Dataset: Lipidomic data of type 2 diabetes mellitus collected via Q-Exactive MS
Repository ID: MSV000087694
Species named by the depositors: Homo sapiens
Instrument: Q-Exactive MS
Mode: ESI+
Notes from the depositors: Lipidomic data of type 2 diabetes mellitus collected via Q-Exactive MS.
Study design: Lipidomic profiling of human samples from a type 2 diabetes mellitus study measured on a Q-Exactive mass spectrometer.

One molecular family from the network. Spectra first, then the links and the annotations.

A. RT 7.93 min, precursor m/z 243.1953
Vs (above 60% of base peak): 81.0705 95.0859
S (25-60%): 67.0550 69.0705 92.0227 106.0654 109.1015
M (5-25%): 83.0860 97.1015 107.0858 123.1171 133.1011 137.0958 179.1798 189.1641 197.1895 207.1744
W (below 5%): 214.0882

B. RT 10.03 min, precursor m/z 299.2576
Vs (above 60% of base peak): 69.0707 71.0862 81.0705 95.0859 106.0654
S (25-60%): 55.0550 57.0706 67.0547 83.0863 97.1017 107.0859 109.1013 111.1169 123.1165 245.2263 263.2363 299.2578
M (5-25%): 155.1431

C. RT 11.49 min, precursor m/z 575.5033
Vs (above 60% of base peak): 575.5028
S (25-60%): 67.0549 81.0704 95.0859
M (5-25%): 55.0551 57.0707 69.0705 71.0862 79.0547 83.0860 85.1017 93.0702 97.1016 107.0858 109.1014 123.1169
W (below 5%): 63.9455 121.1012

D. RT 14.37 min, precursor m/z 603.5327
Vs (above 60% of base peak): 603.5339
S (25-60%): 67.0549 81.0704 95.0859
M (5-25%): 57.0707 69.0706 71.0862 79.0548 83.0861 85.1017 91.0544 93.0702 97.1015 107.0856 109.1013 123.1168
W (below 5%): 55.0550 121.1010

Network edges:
D vs C: delta m/z 28.0294, +C2H4
D vs B: delta m/z 304.2751, +C21H36O
B vs A: delta m/z 56.0623, +C4H8

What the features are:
D: Fragments: 109.1013 C8H13+, 95.0859 C7H11+, 81.0704 C6H9+, 71.0862 C5H11+, 67.0549 C5H7+, 57.0707 C4H9+. C39H71O4+; most likely C39H72O5 as [M+H-H2O]+. No structure assigned.
C: Composition C37H67O4+; not identified further.
B: Composition C18H35O3+; not identified further.
A: Composition C14H27O3+; not identified further.
